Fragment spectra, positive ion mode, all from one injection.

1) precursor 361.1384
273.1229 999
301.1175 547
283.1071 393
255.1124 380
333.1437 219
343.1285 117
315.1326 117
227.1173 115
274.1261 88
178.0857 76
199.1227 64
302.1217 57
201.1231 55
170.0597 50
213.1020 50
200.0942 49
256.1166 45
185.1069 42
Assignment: Ion C18H21N2O6+, likely [M+H]+ of C18H20N2O6; structure open. (p = 0.97). Eluted at 185 s.
Ranked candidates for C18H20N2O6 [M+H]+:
CC1=C(CCC(=O)O)C(=Cc2[nH]c(C=O)c(C)c2CCC(=O)O)NC1=O (in silico) 0.09
Cc1c(-c2[nH]c(C=O)c(CCC(=O)O)c2C)[nH]c(C=O)c1CCC(=O)O (in silico) 0.03
Cc1c(C=O)[nH]c(-c2[nH]c(C=O)c(C)c2CCC(=O)O)c1CCC(=O)O (in silico) 0.03
not listed 0.85
Annotated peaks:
170.0597 C11H8NO+
178.0857 C10H12NO2+
185.1069 C12H13N2+
199.1227 C13H15N2+
213.1020 C13H13N2O+
227.1173 C14H15N2O+
255.1124 C15H15N2O2+
273.1229 C15H17N2O3+
283.1071 C16H15N2O3+
301.1175 C16H17N2O4+
315.1326 C17H19N2O4+
333.1437 C17H21N2O5+
343.1285 C18H19N2O5+

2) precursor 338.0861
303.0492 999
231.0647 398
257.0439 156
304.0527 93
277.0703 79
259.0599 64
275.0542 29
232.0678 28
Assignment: Composition C15H16NO8+; not identified further. (p = 1.00). Eluted at 211 s.
Annotated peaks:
231.0647 C13H11O4+
257.0439 C14H9O5+
259.0599 C14H11O5+
277.0703 C14H13O6+
303.0492 C15H11O7+

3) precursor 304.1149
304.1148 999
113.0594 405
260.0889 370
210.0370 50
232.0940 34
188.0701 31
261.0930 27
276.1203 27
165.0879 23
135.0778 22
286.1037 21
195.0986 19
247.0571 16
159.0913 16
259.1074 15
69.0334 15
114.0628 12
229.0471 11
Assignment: Ion C14H19NNaO5+, likely [M+Na]+ of C14H19NO5; structure open. (p = 0.93). Eluted at 189 s.
Annotated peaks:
113.0594 C6H9O2+
135.0778 C7H12NaO+
165.0879 C8H14NaO2+
188.0701 C11H10NO2+
195.0986 C9H16NaO3+
210.0370 C7H9NNaO5+
232.0940 C11H15NNaO3+
260.0889 C12H15NNaO4+
276.1203 C13H19NNaO4+
286.1037 C14H17NNaO4+
304.1148 precursor

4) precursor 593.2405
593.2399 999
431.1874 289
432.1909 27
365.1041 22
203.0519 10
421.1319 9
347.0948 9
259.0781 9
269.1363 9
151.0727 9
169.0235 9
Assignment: Ion C24H42NaO15+, likely [M+Na]+ of C24H42O15; structure open. (p = 0.99). Eluted at 168 s.
Annotated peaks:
365.1041 C12H22NaO11+
431.1874 C18H32NaO10+
593.2399 precursor

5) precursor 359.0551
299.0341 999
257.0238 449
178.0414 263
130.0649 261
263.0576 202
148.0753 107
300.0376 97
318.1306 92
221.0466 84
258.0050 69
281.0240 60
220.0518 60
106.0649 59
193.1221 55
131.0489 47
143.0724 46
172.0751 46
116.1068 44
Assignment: Ion C15H17Cl2N2O4+, likely [M+H]+ of C15H16Cl2N2O4; structure open. (p = 0.93). Eluted at 197 s.
Annotated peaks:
106.0649 C7H8N+
116.1068 C6H14NO+
130.0649 C9H8N+
131.0489 C9H7O+
148.0753 C9H10NO+
172.0751 C11H10NO+
178.0414 C10H9ClN+
193.1221 C12H17O2+
220.0518 C12H11ClNO+
221.0466 C11H10ClN2O+
257.0238 C11H11Cl2N2O+
263.0576 C13H12ClN2O2+
281.0240 C13H11Cl2N2O+
299.0341 C13H13Cl2N2O2+

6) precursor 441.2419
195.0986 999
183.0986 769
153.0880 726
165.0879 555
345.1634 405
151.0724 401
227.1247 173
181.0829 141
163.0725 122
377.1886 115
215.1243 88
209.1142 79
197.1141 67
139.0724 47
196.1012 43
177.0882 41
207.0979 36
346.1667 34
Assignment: Not annotated. Eluted at 170 s.

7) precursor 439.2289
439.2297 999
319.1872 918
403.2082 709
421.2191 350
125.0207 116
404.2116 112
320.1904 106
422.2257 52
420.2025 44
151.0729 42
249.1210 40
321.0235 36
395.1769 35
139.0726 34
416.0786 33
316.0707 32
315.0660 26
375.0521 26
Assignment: Ion C21H36NaO8+, likely [M+Na]+ of C21H36O8; structure open. (p = 0.93). Eluted at 222 s.
Ranked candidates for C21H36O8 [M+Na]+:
CC1CC2(CO2)C(O)C(C)C(O)C(C)C(=O)OC(C(C)O)C(C)C(O)C(C)C1=O 0.12
CCC1OC(=O)C(C)C(O)C(C)C(=O)C(C)(O)CC(C)C(=O)C(C)C(O)C1(C)O (in silico) 0.04
not listed 0.84
Annotated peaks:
125.0207 C4H6NaO3+
151.0729 C7H12NaO2+
319.1872 C17H28NaO4+
421.2191 C21H34NaO7+
439.2297 precursor

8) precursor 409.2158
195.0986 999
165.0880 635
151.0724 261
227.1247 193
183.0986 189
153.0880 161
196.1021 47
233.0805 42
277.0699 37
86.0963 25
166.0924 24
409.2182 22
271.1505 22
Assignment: Not annotated. Eluted at 175 s.

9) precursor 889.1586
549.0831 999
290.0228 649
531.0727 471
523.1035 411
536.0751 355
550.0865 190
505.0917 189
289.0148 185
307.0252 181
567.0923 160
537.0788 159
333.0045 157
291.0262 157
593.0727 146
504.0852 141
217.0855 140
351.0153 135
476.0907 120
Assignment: No confident match or formula. Eluted at 210 s.

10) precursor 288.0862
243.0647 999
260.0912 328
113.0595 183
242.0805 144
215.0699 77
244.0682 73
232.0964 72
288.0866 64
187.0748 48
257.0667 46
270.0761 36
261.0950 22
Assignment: Ion C15H14NO5+, likely [M+H]+ of C15H13NO5; structure open. (p = 0.86). Eluted at 207 s.
Annotated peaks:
113.0595 C6H9O2+
187.0748 C12H11O2+
215.0699 C13H11O3+
232.0964 C13H14NO3+
242.0805 C14H12NO3+
243.0647 C14H11O4+
260.0912 C14H14NO4+
288.0866 precursor

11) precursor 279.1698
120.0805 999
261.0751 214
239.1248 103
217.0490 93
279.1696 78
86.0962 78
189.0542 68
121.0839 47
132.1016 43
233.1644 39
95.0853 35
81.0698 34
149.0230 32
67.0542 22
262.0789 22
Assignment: Ion C15H23N2O3+, likely [M+H]+ of C15H22N2O3; structure open. Class: Carboxylic acids and derivatives. (p = 0.99). Eluted at 159 s.
Annotated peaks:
86.0962 C5H12N+
120.0805 C8H10N+
132.1016 C6H14NO2+
279.1696 precursor

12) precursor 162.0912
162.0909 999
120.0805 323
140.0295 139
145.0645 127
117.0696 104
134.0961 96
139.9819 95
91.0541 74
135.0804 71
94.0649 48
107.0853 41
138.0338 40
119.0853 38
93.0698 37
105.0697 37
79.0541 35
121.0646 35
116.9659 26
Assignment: Composition C10H12NO+; not identified further. (p = 0.96). Eluted at 165 s.
Annotated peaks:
79.0541 C6H7+
91.0541 C7H7+
93.0698 C7H9+
94.0649 C6H8N+
105.0697 C8H9+
107.0853 C8H11+
117.0696 C9H9+
119.0853 C9H11+
120.0805 C8H10N+
121.0646 C8H9O+
134.0961 C9H12N+
135.0804 C9H11O+
145.0645 C10H9O+
162.0909 precursor

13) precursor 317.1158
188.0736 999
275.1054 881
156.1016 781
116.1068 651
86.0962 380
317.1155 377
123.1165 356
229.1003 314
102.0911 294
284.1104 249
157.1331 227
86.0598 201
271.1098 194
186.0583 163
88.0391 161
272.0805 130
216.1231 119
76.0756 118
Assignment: Ion C13H21N2O5S+, likely [M+H]+ of C13H20N2O5S; structure open. Class: Carboxylic acids and derivatives. (p = 0.94). Eluted at 171 s.
Annotated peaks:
76.0756 C3H10NO+
86.0598 C4H8NO+
86.0962 C5H12N+
88.0391 C3H6NO2+
102.0911 C5H12NO+
116.1068 C6H14NO+
123.1165 C9H15+
156.1016 C8H14NO2+
157.1331 C8H17N2O+
186.0583 C8H12NO2S+
188.0736 C8H14NO2S+
216.1231 C10H18NO4+
229.1003 C10H17N2O2S+
271.1098 C12H19N2O3S+
275.1054 C11H19N2O4S+
317.1155 precursor

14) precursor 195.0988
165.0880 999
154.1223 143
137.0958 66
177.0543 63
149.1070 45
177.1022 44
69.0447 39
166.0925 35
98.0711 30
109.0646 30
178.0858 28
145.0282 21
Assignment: Composition C7H11N6O+; not identified further. Possibly formed in the source. (p = 0.90). Eluted at 182 s.
Annotated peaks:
165.0880 C6H9N6+

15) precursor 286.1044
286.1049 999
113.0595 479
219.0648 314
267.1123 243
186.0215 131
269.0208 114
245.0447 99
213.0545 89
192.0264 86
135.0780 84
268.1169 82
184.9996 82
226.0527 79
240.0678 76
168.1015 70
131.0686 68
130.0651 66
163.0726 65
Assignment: Composition C14H17NNaO4+; not identified further. This ion alone may not settle the call. (p = 0.98). Eluted at 194 s.
Annotated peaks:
113.0595 C6H9O2+
130.0651 C9H8N+
135.0780 C7H12NaO+
163.0726 C8H12NaO2+
168.1015 C9H14NO2+
192.0264 C7H7NNaO4+
213.0545 C13H9O3+
219.0648 C12H11O4+
286.1049 precursor

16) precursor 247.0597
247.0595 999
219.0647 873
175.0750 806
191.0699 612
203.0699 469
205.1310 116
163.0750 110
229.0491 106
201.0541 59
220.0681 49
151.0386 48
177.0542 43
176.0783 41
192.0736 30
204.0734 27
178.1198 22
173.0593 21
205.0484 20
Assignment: Composition C13H11O5+; not identified further. (p = 1.00). Eluted at 220 s.
Annotated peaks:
151.0386 C8H7O3+
163.0750 C10H11O2+
175.0750 C11H11O2+
177.0542 C10H9O3+
191.0699 C11H11O3+
201.0541 C12H9O3+
203.0699 C12H11O3+
219.0647 C12H11O4+
229.0491 C13H9O4+
247.0595 precursor

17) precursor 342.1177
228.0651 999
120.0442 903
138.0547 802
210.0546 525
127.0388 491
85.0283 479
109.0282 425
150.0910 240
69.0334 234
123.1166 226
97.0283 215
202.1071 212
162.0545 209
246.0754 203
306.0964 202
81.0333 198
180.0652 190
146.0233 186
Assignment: Ion C15H20NO8+, likely [M+H]+ of C15H19NO8; structure open. (p = 0.98). Eluted at 199 s.
Ranked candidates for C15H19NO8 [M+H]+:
CC(=O)OCC1OC(Nc2ccccc2C(=O)O)C(O)C(O)C1O (in silico) 0.18
not listed 0.82
Annotated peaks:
69.0334 C4H5O+
81.0333 C5H5O+
85.0283 C4H5O2+
97.0283 C5H5O2+
109.0282 C6H5O2+
120.0442 C7H6NO+
123.1166 C9H15+
127.0388 C6H7O3+
138.0547 C7H8NO2+
150.0910 C9H12NO+
162.0545 C9H8NO2+
180.0652 C9H10NO3+
202.1071 C9H16NO4+
210.0546 C13H8NO2+
228.0651 C13H10NO3+
246.0754 C13H12NO4+
306.0964 C15H16NO6+

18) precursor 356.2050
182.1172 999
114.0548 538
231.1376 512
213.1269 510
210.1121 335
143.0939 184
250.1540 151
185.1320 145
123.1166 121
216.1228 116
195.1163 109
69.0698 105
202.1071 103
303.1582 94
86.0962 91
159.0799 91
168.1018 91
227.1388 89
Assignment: Composition C18H30NO6+; not identified further. (p = 0.98). Eluted at 214 s.
Annotated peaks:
69.0698 C5H9+
123.1166 C9H15+
159.0799 C11H11O+
168.1018 C9H14NO2+
182.1172 C10H16NO2+
185.1320 C14H17+
195.1163 C15H15+
202.1071 C9H16NO4+
210.1121 C11H16NO3+
213.1269 C15H17O+
216.1228 C10H18NO4+
231.1376 C15H19O2+
303.1582 C18H23O4+

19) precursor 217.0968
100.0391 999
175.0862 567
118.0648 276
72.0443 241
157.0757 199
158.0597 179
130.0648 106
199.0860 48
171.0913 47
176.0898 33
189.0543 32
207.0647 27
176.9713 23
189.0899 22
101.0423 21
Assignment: Composition C12H13N2O2+; not identified further. Class: Indoles and derivatives. (p = 1.00). Eluted at 182 s.
Annotated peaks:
72.0443 C3H6NO+
100.0391 C4H6NO2+
118.0648 C8H8N+
130.0648 C9H8N+
157.0757 C10H9N2+
158.0597 C10H8NO+
171.0913 C11H11N2+
175.0862 C10H11N2O+
199.0860 C12H11N2O+

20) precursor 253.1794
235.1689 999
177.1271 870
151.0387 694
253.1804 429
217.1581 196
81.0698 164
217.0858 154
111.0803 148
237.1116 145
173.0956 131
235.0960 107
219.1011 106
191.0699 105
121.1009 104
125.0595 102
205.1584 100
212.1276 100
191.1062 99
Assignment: Composition C15H25O3+; not identified further. (p = 1.00). Eluted at 201 s.
Annotated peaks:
81.0698 C6H9+
111.0803 C7H11O+
125.0595 C7H9O2+
173.0956 C12H13O+
177.1271 C12H17O+
191.1062 C12H15O2+
205.1584 C14H21O+
217.1581 C15H21O+
235.1689 C15H23O2+
253.1804 precursor

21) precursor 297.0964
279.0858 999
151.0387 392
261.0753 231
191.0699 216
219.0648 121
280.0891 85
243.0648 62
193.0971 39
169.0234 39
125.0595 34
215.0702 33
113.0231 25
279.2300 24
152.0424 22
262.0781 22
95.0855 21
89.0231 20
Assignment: Ion C14H17O7+, likely [M+H]+ of C14H16O7; structure open. (p = 0.98). Eluted at 171 s.
Ranked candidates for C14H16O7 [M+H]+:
Cc1cc(O)cc2c1C(=O)CC(O)(CC(O)CC(=O)O)O2 (in silico) 0.10
CC(=O)Oc1cc(O)c(C)cc1C(=O)CC(O)CC(=O)O 0.09
not listed 0.81
Annotated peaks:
151.0387 C8H7O3+
191.0699 C11H11O3+
219.0648 C12H11O4+
243.0648 C14H11O4+
261.0753 C14H13O5+
279.0858 C14H15O6+

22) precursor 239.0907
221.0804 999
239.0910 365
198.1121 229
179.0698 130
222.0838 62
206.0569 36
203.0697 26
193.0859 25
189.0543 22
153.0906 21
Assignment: Ion C12H15O5+, likely [M+H]+ of C12H14O5; structure open. (p = 0.99). Eluted at 187 s.
Annotated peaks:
179.0698 C10H11O3+
221.0804 C12H13O4+
239.0910 precursor

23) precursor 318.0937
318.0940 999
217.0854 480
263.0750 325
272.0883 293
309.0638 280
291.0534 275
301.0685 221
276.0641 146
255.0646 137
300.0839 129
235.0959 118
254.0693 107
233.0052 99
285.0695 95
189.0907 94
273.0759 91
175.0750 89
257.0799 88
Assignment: Ion C14H17NNaO6+, likely [M+Na]+ of C14H17NO6; structure open. (p = 0.90). Eluted at 209 s.
Annotated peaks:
175.0750 C11H11O2+
189.0907 C12H13O2+
217.0854 C13H13O3+
233.0052 C9H6NaO6+
235.0959 C13H15O4+
263.0750 C11H14NNaO5+•
272.0883 C13H15NNaO4+
300.0839 C14H15NNaO5+
301.0685 C14H14NaO6+
318.0940 precursor

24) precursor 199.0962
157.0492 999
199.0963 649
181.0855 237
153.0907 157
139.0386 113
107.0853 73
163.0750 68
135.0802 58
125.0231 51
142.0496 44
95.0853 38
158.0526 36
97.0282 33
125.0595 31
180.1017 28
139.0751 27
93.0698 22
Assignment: Level 3: related to the [M+H]+ ion of Frequentin, CCCC=CC=CC1CC(O)C(O)C(=O)C1C=O, with -C4H6 (-54.0470 Da). Likely C10H14O4, observed as [M+H]+. Treat the relationship as a lead only. Eluted at 173 s.
Annotated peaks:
93.0698 C7H9+
97.0282 C5H5O2+
107.0853 C8H11+
125.0595 C7H9O2+
135.0802 C9H11O+
139.0386 C7H7O3+
139.0751 C8H11O2+
153.0907 C9H13O2+
157.0492 C7H9O4+
163.0750 C10H11O2+
181.0855 C10H13O3+
199.0963 precursor

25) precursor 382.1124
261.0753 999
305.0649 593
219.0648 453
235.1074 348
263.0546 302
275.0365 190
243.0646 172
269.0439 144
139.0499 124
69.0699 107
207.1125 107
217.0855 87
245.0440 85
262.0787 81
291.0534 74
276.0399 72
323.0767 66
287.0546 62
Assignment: Ion C17H20NO9+, likely [M+NH4]+ of C17H16O9; structure open. (p = 0.93). Eluted at 214 s.
Annotated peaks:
69.0699 C5H9+
217.0855 C13H13O3+
219.0648 C12H11O4+
243.0646 C14H11O4+
245.0440 C13H9O5+
261.0753 C14H13O5+
263.0546 C13H11O6+
269.0439 C15H9O5+
287.0546 C15H11O6+
305.0649 C15H13O7+
323.0767 C15H15O8+

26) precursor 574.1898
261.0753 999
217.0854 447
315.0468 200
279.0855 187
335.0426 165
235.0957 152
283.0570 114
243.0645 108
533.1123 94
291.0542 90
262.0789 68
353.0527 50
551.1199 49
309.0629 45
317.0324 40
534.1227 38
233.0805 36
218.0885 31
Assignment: Composition C28H32NO12+; not identified further. This ion alone may not settle the call. (p = 0.95). Eluted at 213 s.
Annotated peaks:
217.0854 C13H13O3+
235.0957 C13H15O4+
243.0645 C14H11O4+
261.0753 C14H13O5+
279.0855 C14H15O6+
291.0542 C7H15O12+

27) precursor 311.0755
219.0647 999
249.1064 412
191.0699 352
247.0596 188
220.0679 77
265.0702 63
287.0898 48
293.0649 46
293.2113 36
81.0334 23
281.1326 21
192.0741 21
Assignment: Ion C14H15O8+, likely [M+H]+ of C14H14O8; structure open. (p = 0.99). Eluted at 159 s.
Annotated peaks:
191.0699 C11H11O3+
219.0647 C12H11O4+
247.0596 C13H11O5+
265.0702 C13H13O6+
293.0649 C14H13O7+

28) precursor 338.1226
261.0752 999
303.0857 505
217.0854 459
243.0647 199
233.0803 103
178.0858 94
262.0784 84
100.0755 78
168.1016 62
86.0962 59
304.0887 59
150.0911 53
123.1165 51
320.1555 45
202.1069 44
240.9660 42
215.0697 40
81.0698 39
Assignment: Ion C16H20NO7+, likely [M+NH4]+ of C16H16O7; structure open. (p = 0.99). Eluted at 205 s.
Annotated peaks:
123.1165 C9H15+
150.0911 C9H12NO+
168.1016 C9H14NO2+
178.0858 C10H12NO2+
202.1069 C9H16NO4+
215.0697 C13H11O3+
217.0854 C13H13O3+
233.0803 C13H13O4+
243.0647 C14H11O4+
261.0752 C14H13O5+
303.0857 C16H15O6+

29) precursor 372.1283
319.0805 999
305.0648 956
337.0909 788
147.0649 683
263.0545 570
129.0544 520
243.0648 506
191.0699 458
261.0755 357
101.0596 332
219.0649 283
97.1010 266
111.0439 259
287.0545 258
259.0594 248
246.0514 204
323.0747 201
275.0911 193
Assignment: Ion C16H22NO9+, likely [M+NH4]+ of C16H18O9; structure open. (p = 0.97). Eluted at 174 s.
Annotated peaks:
97.1010 C7H13+
101.0596 C5H9O2+
111.0439 C6H7O2+
129.0544 C6H9O3+
147.0649 C6H11O4+
191.0699 C11H11O3+
219.0649 C12H11O4+
243.0648 C14H11O4+
246.0514 C13H10O5+•
259.0594 C14H11O5+
261.0755 C14H13O5+
263.0545 C13H11O6+
275.0911 C15H15O5+
287.0545 C15H11O6+
305.0648 C15H13O7+
319.0805 C16H15O7+
323.0747 C15H15O8+
337.0909 C16H17O8+

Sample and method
Source: Alternaria
Acquired on: Q Exactive
Sample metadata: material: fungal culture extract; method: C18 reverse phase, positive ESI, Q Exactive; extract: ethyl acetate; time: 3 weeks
Data set: Chemical and Genetic Fungal Diversity
Accession: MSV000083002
